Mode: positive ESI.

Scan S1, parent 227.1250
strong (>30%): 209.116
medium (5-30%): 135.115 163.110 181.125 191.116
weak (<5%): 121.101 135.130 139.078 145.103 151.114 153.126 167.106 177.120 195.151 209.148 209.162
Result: C12H19O4+; most likely C12H18O4 as [M+H]+. No structure assigned. Estimated probability 0.91. RT = 15.3 min.
Peaks: 135.115: C10H15+; 145.103: C11H13+; 153.126: C10H17O+; 163.110: C11H15O+; 209.116: C12H17O3+

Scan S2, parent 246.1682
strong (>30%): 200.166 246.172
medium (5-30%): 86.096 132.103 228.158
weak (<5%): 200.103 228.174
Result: Composition C12H24NO4+; not identified further. Class: Carboxylic acids and derivatives. Estimated probability 1.00. RT = 15.3 min.
Peaks: 86.096: C5H12N+; 132.103: C6H14NO2+; 200.166: C11H22NO2+; 228.158: C12H22NO3+; 246.172: C12H24NO4+ precursor

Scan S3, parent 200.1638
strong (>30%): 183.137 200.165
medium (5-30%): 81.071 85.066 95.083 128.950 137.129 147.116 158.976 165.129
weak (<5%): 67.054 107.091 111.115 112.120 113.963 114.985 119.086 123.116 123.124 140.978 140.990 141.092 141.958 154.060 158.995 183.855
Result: Composition C11H22NO2+; not identified further. Estimated probability 0.97. RT = 15.0 min.
Peaks: 81.071: C6H9+; 85.066: C5H9O+; 111.115: C8H15+; 119.086: C9H11+; 123.116: C9H15+; 147.116: C11H15+; 165.129: C11H17O+; 183.137: C11H19O2+; 200.165: C11H22NO2+ precursor

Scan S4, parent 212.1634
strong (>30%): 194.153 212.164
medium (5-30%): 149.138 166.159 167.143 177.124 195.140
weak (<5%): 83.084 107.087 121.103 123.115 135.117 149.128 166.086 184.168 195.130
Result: Composition C12H22NO2+; not identified further. Estimated probability 1.00. RT = 15.1 min.
Peaks: 166.159: C11H20N+; 167.143: C11H19O+; 184.168: C11H22NO+; 194.153: C12H20NO+; 195.140: C12H19O2+; 212.164: C12H22NO2+ precursor
Structure candidates for C12H21NO2 [M+H]+, most likely first: azacyclotridecane-2,13-dione, O=C1CCCCCCCCCCC(=O)N1, p=0.45; 3-heptylpiperidine-2,6-dione, CCCCCCCC1CCC(=O)NC1=O, p=0.04; something else, p=0.51

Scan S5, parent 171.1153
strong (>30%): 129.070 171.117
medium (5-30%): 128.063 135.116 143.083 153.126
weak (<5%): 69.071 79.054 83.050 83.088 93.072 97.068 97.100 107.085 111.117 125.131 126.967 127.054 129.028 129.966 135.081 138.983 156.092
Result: Composition C13H15+; not identified further. Estimated probability 0.99. RT = 15.4 min.
Peaks: 69.071: C5H9+; 127.054: C10H7+; 129.070: C10H9+; 171.117: C13H15+ precursor

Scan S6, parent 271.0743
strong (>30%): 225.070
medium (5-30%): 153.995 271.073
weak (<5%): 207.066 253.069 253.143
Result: C11H15N2O4S+; most likely C11H14N2O4S as [M+H]+. No structure assigned. Class: Carboxylic acids and derivatives. Estimated probability 0.97. RT = 14.9 min.
Peaks: 153.995: C6H4NO2S+; 225.070: C10H13N2O2S+; 271.073: C11H15N2O4S+ precursor
Structure candidates for C11H14N2O4S [M+H]+, most likely first: 3-methyl-2-[(2-nitrophenyl)sulfanylamino]butanoic acid, CC(C)C(NSc1ccccc1[N+](=O)[O-])C(=O)O, p=0.14; CC(C)C(NC(=O)c1cc(C(N)=O)cs1)C(=O)O, p=0.07; something else, p=0.79

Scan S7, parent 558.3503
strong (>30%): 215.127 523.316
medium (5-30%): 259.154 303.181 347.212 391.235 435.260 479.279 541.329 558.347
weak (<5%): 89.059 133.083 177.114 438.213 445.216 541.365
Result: C25H52NO12+; most likely C25H48O12 as [M+NH4]+. No structure assigned. Estimated probability 0.96. RT = 15.4 min.
Peaks: 215.127: C11H19O4+; 259.154: C13H23O5+; 303.181: C15H27O6+; 523.316: C25H47O11+; 541.329: C25H49O12+; 558.347: C25H52NO12+ precursor
Structure candidates for C25H48O12 [M+NH4]+, most likely first: O=C(O)CCCCCCCC(=O)OCCOCCOCCOCCOCCOCCOCCOCCO (in silico), p=0.13; O=C(CCCCCCCC(=O)OCCOCCOCCOCCO)OCCOCCOCCOCCO (in silico), p=0.09; something else, p=0.78

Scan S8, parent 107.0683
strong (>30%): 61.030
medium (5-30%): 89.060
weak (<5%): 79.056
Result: C4H11O3+; most likely C4H10O3 as [M+H]+. No structure assigned. Estimated probability 1.00. RT = 15.0 min.
Peaks: 61.030: C2H5O2+; 89.060: C4H9O2+

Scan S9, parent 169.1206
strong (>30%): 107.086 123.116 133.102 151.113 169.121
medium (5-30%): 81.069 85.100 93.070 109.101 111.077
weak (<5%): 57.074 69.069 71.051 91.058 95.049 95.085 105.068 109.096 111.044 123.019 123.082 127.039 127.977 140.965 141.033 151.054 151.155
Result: C10H17O2+; most likely C10H16O2 as [M+H]+. No structure assigned. Estimated probability 0.97. RT = 15.0 min.
Peaks: 71.051: C4H7O+; 81.069: C6H9+; 85.100: C6H13+; 93.070: C7H9+; 95.049: C6H7O+; 95.085: C7H11+; 105.068: C8H9+; 107.086: C8H11+; 109.101: C8H13+; 123.116: C9H15+; 133.102: C10H13+; 151.113: C10H15O+; 169.121: C10H17O2+ precursor

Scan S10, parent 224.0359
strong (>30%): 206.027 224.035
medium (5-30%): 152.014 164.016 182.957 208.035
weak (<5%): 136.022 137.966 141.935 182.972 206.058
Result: C10H10NO3S+; most likely C10H9NO3S as [M+H]+. No structure assigned. Estimated probability 0.97. RT = 14.8 min.
Peaks: 136.022: C7H6NS+; 164.016: C8H6NOS+; 206.027: C10H8NO2S+; 224.035: C10H10NO3S+ precursor
Structure candidates for C10H9NO3S [M+H]+, most likely first: O=C(O)CCn1c(=O)sc2ccccc21, p=0.45; 2-(3-oxo-4H-1,4-benzothiazin-2-yl)acetic acid, O=C(O)CC1Sc2ccccc2NC1=O, p=0.17; 3-(2-Thioxo-benzooxazol-3-yl)-propionic acid, O=C(O)CCn1c(=S)oc2ccccc21, p=0.05; 3-(3-oxo-2,1-benzothiazol-1-yl)propanoic acid, O=C(O)CCn1sc(=O)c2ccccc21, p=0.03; something else, p=0.30

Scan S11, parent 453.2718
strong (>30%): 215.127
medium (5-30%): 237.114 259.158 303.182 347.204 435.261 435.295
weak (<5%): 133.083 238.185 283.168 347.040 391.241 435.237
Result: C21H41O10+; most likely C21H40O10 as [M+H]+. No structure assigned. Estimated probability 0.96. RT = 15.2 min.
Peaks: 215.127: C11H19O4+; 237.114: C13H17O4+; 303.182: C15H27O6+; 347.204: C17H31O7+; 435.261: C21H39O9+
Structure candidates for C21H40O10 [M+H]+, most likely first: O=C(CCCCCCCC(=O)OCCOCCOCCO)OCCOCCOCCO (in silico), p=0.09; O=C(O)CCCCCCCC(=O)OCCOCCOCCOCCOCCOCCO (in silico), p=0.04; something else, p=0.87

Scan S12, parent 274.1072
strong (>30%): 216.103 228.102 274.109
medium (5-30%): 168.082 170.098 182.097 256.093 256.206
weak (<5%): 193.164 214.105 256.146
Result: C15H16NO4+; most likely C15H15NO4 as [M+H]+. No structure assigned. Estimated probability 0.92. RT = 15.4 min.
Peaks: 168.082: C12H10N+; 170.098: C12H12N+; 182.097: C13H12N+; 216.103: C13H14NO2+; 228.102: C14H14NO2+; 274.109: C15H16NO4+ precursor
Structure candidates for C15H15NO4 [M+H]+, most likely first: O=C(CO)c1cccn1C(Cc1ccccc1)C(=O)O (in silico), p=0.13; something else, p=0.87

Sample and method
Species: Aspergillus sydowii
MS platform: TripleTOF 5600
Preparation in this study: Cell-free supernatant lyophilized, extracted with cold acetone, resuspended in water:acetonitrile 95:5. Phenyl-Hexyl nanoLC, TripleTOF 5600+ ESI positive, data-dependent acquisition.
Strain: EXF-12860
Treatment: 5.13 M NaCl
Method: TripleTOF 5600+ positive, Phenyl-Hexyl nanoLC
Time: 4 days
Material: culture supernatant
Project: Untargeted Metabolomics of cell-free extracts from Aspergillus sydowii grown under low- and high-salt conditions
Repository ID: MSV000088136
